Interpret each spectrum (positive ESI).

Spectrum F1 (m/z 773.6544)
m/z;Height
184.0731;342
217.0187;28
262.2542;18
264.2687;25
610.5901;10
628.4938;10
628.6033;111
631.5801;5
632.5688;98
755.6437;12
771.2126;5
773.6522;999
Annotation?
[M+H]+ of SM 39:1;O2, C44H89N2O6P (rule-based lipid annotation). Sum composition; the individual chains are not resolved. Retention time: 7.5 min.
Fragment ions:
184.0731 C5H15NO4P+
262.2542 C18H32N+
264.2687 C18H34N+
628.6033 C42H78NO2+
773.6522 C44H90N2O6P+ precursor

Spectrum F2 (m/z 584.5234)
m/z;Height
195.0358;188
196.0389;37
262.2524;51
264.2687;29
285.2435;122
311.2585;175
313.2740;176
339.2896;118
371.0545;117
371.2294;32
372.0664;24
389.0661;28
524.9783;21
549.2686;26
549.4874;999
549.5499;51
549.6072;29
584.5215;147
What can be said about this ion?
Likely formula C35H66O5 ([M+NH4]+, ion C35H70NO5+). Class: Glycerolipids. Retention time: 7.5 min.
Fragment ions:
262.2524 C18H32N+
285.2435 C17H33O3+
311.2585 C19H35O3+
313.2740 C19H37O3+
339.2896 C21H39O3+
549.4874 C35H65O4+
584.5215 C35H70NO5+ precursor

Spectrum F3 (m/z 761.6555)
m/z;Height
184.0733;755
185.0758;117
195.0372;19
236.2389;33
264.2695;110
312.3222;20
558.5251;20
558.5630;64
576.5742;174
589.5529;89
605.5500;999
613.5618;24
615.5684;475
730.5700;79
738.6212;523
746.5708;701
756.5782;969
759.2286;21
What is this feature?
Level 3: SM 38:0;O2 | C43H89N2O6P | [M+H]+. Retention time: 7.4 min.
Fragment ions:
184.0733 C5H15NO4P+
264.2695 C18H34N+
576.5742 C38H74NO2+

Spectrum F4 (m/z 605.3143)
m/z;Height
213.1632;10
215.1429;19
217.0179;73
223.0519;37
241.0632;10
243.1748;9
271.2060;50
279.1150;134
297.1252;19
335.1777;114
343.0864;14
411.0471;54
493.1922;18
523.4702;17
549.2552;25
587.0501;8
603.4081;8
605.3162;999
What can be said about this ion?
Tentative: Bis (2,4-di-tert-butylphenyl) pentaerythritol diphosphite (C33H50O6P2, [M+H]+), CC(C)(C)c1ccc(OP2OCC3(CO2)COP(Oc2ccc(C(C)(C)C)cc2C(C)(C)C)OC3)c(C(C)(C)C)c1, or a close isomer. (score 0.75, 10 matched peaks). Retention time: 7.4 min.
Fragment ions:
213.1632 C16H21+
215.1429 C15H19O+
223.0519 C11H12O3P+
243.1748 C17H23O+
271.2060 C19H27O+
279.1150 C15H20O3P+
335.1777 C19H28O3P+
605.3162 C33H51O6P2+ precursor

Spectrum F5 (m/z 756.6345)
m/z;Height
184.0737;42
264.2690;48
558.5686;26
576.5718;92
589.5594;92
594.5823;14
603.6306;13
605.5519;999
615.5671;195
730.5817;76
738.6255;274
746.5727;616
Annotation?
Likely formula C44H85NO8 ([M+H]+, ion C44H86NO8+). Class: Sphingolipids. Retention time: 7.4 min.
Fragment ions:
264.2690 C18H34N+
576.5718 C38H74NO2+
605.5519 C39H73O4+
738.6255 C44H84NO7+

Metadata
Species: Mus musculus
Study design: Agouti mouse dams were fed control, Mediterranean or western diets before and during pregnancy and lactation. Plasma lipidomics of offspring at about 10 months of age tests whether prenatal diet changes lipid composition and metabolic risk.
Material: plasma
Time: 10.3 months of age
Method: QTOF positive mode
Treatment: western diet (maternal)
Title: Metabolomics Workbench ST000779 - GNPS - Lipidomics pilot project for mice exposure to bisphenol A and high fat diets
